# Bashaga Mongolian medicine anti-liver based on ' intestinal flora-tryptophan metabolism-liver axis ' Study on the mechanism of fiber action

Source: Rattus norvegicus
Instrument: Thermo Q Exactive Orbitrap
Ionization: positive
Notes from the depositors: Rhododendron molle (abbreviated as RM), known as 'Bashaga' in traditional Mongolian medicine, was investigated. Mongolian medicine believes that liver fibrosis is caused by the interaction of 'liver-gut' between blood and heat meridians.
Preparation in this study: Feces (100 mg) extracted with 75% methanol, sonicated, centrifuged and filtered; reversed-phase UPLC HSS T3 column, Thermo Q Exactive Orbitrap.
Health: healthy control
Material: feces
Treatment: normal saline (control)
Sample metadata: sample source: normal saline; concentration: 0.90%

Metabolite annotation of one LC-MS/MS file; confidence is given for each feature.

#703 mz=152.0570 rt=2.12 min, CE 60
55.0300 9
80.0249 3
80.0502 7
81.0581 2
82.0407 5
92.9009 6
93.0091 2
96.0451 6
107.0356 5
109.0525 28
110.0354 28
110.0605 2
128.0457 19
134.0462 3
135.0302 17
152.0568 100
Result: Ion formula C5H6N5O+; adduct and structure open. Class: Imidazopyrimidines. Estimated probability 1.00.
Assigned peaks: 55.0300 = C2H3N2+ loss of C3H3N3O; 80.0249 = C3H2N3+ loss of C2H4N2O; 82.0407 = C3H4N3+ loss of C2H2N2O; 93.0091 = C4HN2O+ loss of CH5N3; 107.0356 = C4H3N4+ loss of CH3NO; 110.0354 = C4H4N3O+ loss of CH2N2; 134.0462 = C5H4N5+ loss of H2O; 135.0302 = C5H3N4O+ loss of NH3; 152.0568 = precursor

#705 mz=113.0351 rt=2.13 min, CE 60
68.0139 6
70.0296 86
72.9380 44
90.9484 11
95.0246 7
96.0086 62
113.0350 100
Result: [M+H]+, C4H4N2O2, O=c1cc[nH]c(=O)[nH]1, Uracil [level 2] No standard was run, so an isomer is possible. Compound class: Organoheterocyclic compounds > Diazines.
Assigned peaks: 68.0139 = C3H2NO+ loss of CH3NO; 70.0296 = C3H4NO+ loss of HNCO; 95.0246 = C4H3N2O+ loss of H2O; 96.0086 = C4H2NO2+ loss of NH3; 113.0350 = precursor

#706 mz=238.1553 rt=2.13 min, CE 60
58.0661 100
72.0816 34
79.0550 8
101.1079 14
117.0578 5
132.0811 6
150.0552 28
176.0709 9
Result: Likely formula C12H19N3O2 ([M+H]+, ion C12H20N3O2+). Class: Benzene and substituted derivatives. Estimated probability 0.99.
Assigned peaks: 58.0661 = C3H8N+; 72.0816 = C4H10N+; 79.0550 = C6H7+; 101.1079 = C5H13N2+; 132.0811 = C9H10N+; 150.0552 = C8H8NO2+ loss of C4H12N2

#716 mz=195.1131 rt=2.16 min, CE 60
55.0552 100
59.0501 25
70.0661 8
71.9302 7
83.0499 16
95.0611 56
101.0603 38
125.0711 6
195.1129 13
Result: Ion formula C10H15N2O2+; adduct and structure open. Estimated probability 0.94.
Assigned peaks: 55.0552 = C4H7+; 59.0501 = C3H7O+; 70.0661 = C4H8N+; 83.0499 = C5H7O+; 95.0611 = C5H7N2+; 101.0603 = C5H9O2+ loss of C5H6N2; 125.0711 = C6H9N2O+ loss of C4H6O; 195.1129 = precursor

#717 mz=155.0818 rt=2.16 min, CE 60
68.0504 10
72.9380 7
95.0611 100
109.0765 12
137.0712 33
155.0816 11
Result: Likely formula C7H10N2O2 ([M+H]+, ion C7H11N2O2+). Estimated probability 0.99.
Possible structures for C7H10N2O2 [M+H]+ (probability): 3-(1-methylimidazol-4-yl)propanoic acid, Cn1cnc(CCC(=O)O)c1 0.23; something else 0.77
Assigned peaks: 68.0504 = C4H6N+ loss of C3H5NO2; 95.0611 = C5H7N2+ loss of C2H4O2; 109.0765 = C6H9N2+ loss of CH2O2; 137.0712 = C7H9N2O+ loss of H2O; 155.0816 = precursor

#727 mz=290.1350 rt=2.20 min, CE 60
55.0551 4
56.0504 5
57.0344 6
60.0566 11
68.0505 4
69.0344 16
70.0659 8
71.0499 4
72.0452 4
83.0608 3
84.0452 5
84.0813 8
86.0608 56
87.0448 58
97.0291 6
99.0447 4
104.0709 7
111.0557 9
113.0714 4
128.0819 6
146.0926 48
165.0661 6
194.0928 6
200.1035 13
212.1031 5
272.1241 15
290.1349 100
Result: Ion formula C11H20N3O6+; adduct and structure open. Estimated probability 0.98.
Assigned peaks: 55.0551 = C4H7+; 56.0504 = C3H6N+; 57.0344 = C3H5O+; 68.0505 = C4H6N+; 69.0344 = C4H5O+; 70.0659 = C4H8N+; 71.0499 = C4H7O+; 72.0452 = C3H6NO+; 83.0608 = C4H7N2+; 84.0452 = C4H6NO+; 84.0813 = C5H10N+; 86.0608 = C4H8NO+; 87.0448 = C4H7O2+; 97.0291 = C5H5O2+; 99.0447 = C5H7O2+; 104.0709 = C4H10NO2+; 111.0557 = C5H7N2O+; 113.0714 = C5H9N2O+; 128.0819 = C5H10N3O+; 146.0926 = C5H12N3O2+; 165.0661 = C8H9N2O2+; 194.0928 = C9H12N3O2+ loss of C2H8O4; 200.1035 = C8H14N3O3+ loss of C3H6O3; 290.1349 = precursor

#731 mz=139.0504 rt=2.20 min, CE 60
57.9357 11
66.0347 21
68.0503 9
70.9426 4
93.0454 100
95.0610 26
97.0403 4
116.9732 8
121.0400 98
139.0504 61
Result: Level 2: Urocanic acid | C6H6N2O2 | [M+H]+ | OC(=O)C=Cc1cnc[nH]1 A positional isomer or stereoisomer could give the same spectrum. Belongs to Organoheterocyclic compounds / Azoles.
Assigned peaks: 66.0347 = C4H4N+ loss of C2H3NO2; 68.0503 = C4H6N+ loss of C2HNO2; 93.0454 = C5H5N2+ loss of CH2O2; 95.0610 = C5H7N2+ loss of CO2; 97.0403 = C4H5N2O+ loss of C2H2O; 121.0400 = C6H5N2O+ loss of H2O; 139.0504 = precursor

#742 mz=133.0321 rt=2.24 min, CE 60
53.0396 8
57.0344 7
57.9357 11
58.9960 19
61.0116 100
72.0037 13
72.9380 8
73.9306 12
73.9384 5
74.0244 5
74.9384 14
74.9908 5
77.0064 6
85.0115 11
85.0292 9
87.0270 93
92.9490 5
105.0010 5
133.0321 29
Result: Likely formula C5H8O2S ([M+H]+, ion C5H9O2S+). Estimated probability 0.90.
Possible structures for C5H8O2S [M+H]+ (probability): 3-methylsulfanyloxolan-2-one, CSC1CCOC1=O 0.42; something else 0.58
Assigned peaks: 53.0396 = C4H5+ loss of CH4O2S; 57.0344 = C3H5O+ loss of C2H4OS; 58.9960 = C2H3S+ loss of C3H6O2; 61.0116 = C2H5S+ loss of C3H4O2; 74.9908 = C2H3OS+ loss of C3H6O; 77.0064 = C2H5OS+ loss of C3H4O; 85.0115 = C4H5S+ loss of CH4O2; 85.0292 = C4H5O2+ loss of CH4S; 87.0270 = C4H7S+ loss of CH2O2; 105.0010 = C3H5O2S+ loss of C2H4; 133.0321 = precursor

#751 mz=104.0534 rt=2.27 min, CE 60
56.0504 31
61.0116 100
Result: Likely formula C4H9NS ([M+H]+, ion C4H10NS+). Estimated probability 0.94.
Possible structures for C4H9NS [M+H]+ (probability): CSCCC=N (in silico) 0.17; 1-(methylsulfanylmethyl)aziridine, CSCN1CC1 0.10; N-(methylsulfanylmethyl)ethenamine, C=CNCSC 0.05; something else 0.68
Assigned peaks: 56.0504 = C3H6N+ loss of CH4S; 61.0116 = C2H5S+ loss of C2H5N

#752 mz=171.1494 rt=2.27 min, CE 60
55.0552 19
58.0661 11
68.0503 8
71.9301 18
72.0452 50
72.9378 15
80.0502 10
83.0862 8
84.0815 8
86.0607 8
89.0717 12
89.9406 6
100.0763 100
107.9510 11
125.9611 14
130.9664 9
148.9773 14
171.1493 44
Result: Ion formula C9H19N2O+; adduct and structure open. Estimated probability 0.98.
Assigned peaks: 55.0552 = C4H7+; 58.0661 = C3H8N+; 68.0503 = C4H6N+; 72.0452 = C3H6NO+ loss of C6H13N; 80.0502 = C5H6N+ loss of C4H13NO; 83.0862 = C6H11+ loss of C3H8N2O; 84.0815 = C5H10N+ loss of C4H9NO; 86.0607 = C4H8NO+ loss of C5H11N; 89.0717 = C3H9N2O+ loss of C6H10; 100.0763 = C5H10NO+ loss of C4H9N; 171.1493 = precursor

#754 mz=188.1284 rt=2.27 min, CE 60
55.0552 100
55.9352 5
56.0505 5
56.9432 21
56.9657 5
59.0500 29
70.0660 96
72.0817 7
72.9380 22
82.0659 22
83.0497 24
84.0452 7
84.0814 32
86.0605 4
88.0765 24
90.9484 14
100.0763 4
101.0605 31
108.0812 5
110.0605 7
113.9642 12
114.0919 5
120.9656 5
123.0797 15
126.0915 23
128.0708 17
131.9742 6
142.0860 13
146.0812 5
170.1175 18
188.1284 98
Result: Ion formula C9H18NO3+; adduct and structure open. Estimated probability 0.96.
Assigned peaks: 55.0552 = C4H7+; 56.0505 = C3H6N+; 59.0500 = C3H7O+; 70.0660 = C4H8N+; 72.0817 = C4H10N+; 82.0659 = C5H8N+; 83.0497 = C5H7O+; 84.0452 = C4H6NO+; 84.0814 = C5H10N+; 86.0605 = C4H8NO+; 88.0765 = C4H10NO+; 100.0763 = C5H10NO+ loss of C4H8O2; 101.0605 = C5H9O2+ loss of C4H9NO; 108.0812 = C7H10N+ loss of C2H8O3; 110.0605 = C6H8NO+ loss of C3H10O2; 114.0919 = C6H12NO+ loss of C3H6O2; 126.0915 = C7H12NO+ loss of C2H6O2; 128.0708 = C6H10NO2+ loss of C3H8O; 146.0812 = C6H12NO3+ loss of C3H6; 188.1284 = precursor

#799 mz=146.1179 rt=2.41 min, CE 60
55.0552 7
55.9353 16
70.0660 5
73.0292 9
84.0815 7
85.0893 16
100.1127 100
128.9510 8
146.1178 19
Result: Ion formula C7H16NO2+; adduct and structure open. Class: Carboxylic acids and derivatives. Estimated probability 1.00.
Assigned peaks: 55.0552 = C4H7+ loss of C3H9NO2; 70.0660 = C4H8N+ loss of C3H8O2; 73.0292 = C3H5O2+ loss of C4H11N; 84.0815 = C5H10N+ loss of C2H6O2; 100.1127 = C6H14N+ loss of CH2O2; 146.1178 = precursor

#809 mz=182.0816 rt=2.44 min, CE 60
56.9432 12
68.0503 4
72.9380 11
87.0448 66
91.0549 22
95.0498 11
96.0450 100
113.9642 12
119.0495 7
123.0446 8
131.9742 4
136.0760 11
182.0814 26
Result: Best ion formula, uncertain: C9H12NO3+. Estimated probability 0.61.
Possible structures for C9H11NO3 [M+H]+ (probability): 4-(2-Formyl-1H-pyrrol-1-yl)butanoic acid, O=Cc1cccn1CCCC(=O)O 0.15; something else 0.85
Assigned peaks: 68.0503 = C4H6N+; 87.0448 = C4H7O2+ loss of C5H5NO; 91.0549 = C7H7+ loss of C2H5NO3; 95.0498 = C6H7O+ loss of C3H5NO2; 96.0450 = C5H6NO+ loss of C4H6O2; 119.0495 = C8H7O+ loss of CH5NO2; 123.0446 = C7H7O2+ loss of C2H5NO; 136.0760 = C8H10NO+ loss of CH2O2; 182.0814 = precursor

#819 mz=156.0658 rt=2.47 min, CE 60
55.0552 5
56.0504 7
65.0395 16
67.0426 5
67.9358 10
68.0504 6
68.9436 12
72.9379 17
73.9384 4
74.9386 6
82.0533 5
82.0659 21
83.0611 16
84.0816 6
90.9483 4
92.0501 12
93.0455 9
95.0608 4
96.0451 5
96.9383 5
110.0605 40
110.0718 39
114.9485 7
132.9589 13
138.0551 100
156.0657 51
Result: Likely formula C7H9NO3 ([M+H]+, ion C7H10NO3+). Estimated probability 0.92.
Assigned peaks: 55.0552 = C4H7+; 56.0504 = C3H6N+; 65.0395 = C5H5+ loss of C2H5NO3; 68.0504 = C4H6N+ loss of C3H4O3; 82.0659 = C5H8N+ loss of C2H2O3; 84.0816 = C5H10N+ loss of C2O3; 92.0501 = C6H6N+ loss of CH2O2 + H2O; 96.0451 = C5H6NO+ loss of C2H4O2; 110.0605 = C6H8NO+ loss of CH2O2; 138.0551 = C7H8NO2+ loss of H2O; 156.0657 = precursor

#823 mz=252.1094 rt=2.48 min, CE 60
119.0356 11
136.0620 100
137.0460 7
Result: Neutral formula C10H13N5O3 ([M+H]+); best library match Deoxyadenosine, SMILES Nc1ncnc2c1ncn2C1CC(O)C(CO)O1. The isomer cordycepin (Nc1ncnc2c1ncn2C1OC(CO)CC1O) fits about as well. Belongs to Nucleosides, nucleotides, and analogues / Purine nucleosides.
Assigned peaks: 119.0356 = C5H3N4+; 136.0620 = C5H6N5+; 137.0460 = C5H5N4O+

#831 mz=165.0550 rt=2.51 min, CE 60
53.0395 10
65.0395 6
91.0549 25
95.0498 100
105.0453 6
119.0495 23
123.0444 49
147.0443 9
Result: Ion formula C9H9O3+; adduct and structure open. Estimated probability 1.00.
Assigned peaks: 53.0395 = C4H5+; 65.0395 = C5H5+; 91.0549 = C7H7+ loss of C2H2O3; 95.0498 = C6H7O+ loss of C3H2O2; 119.0495 = C8H7O+ loss of CH2O2; 123.0444 = C7H7O2+ loss of C2H2O; 147.0443 = C9H7O2+ loss of H2O

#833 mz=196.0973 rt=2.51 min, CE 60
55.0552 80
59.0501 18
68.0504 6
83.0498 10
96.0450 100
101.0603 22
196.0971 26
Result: Ion formula C10H14NO3+; adduct and structure open. Estimated probability 0.99.
Possible structures for C10H13NO3 [M+H]+ (probability): 5-(4-oxo-1-pyridinyl)pentanoic acid, O=C(O)CCCCn1ccc(=O)cc1 0.14; O=C([O-])CCCC[n+]1cccc(O)c1 (in silico) 0.03; something else 0.83
Assigned peaks: 55.0552 = C4H7+; 59.0501 = C3H7O+; 68.0504 = C4H6N+; 83.0498 = C5H7O+; 96.0450 = C5H6NO+; 101.0603 = C5H9O2+ loss of C5H5NO; 196.0971 = precursor

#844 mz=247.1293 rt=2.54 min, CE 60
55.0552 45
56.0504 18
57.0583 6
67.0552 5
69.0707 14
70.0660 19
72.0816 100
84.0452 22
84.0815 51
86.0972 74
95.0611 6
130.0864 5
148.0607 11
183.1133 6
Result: Likely formula C10H18N2O5 ([M+H]+, ion C10H19N2O5+). Class: Carboxylic acids and derivatives. Estimated probability 0.98.
Possible structures for C10H18N2O5 [M+H]+ (probability): gamma-glutamylvaline, CC(C)C(NC(=O)CCC(N)C(=O)O)C(=O)O 0.07; Val-Glu, CC(C)C(N)C(=O)NC(CCC(=O)O)C(=O)O 0.04; something else 0.89
Assigned peaks: 55.0552 = C4H7+; 56.0504 = C3H6N+; 67.0552 = C5H7+; 69.0707 = C5H9+; 70.0660 = C4H8N+; 72.0816 = C4H10N+; 84.0452 = C4H6NO+; 84.0815 = C5H10N+; 86.0972 = C5H12N+; 95.0611 = C5H7N2+; 130.0864 = C6H12NO2+; 148.0607 = C5H10NO4+ loss of C5H9NO; 183.1133 = C9H15N2O2+ loss of CH2O2 + H2O
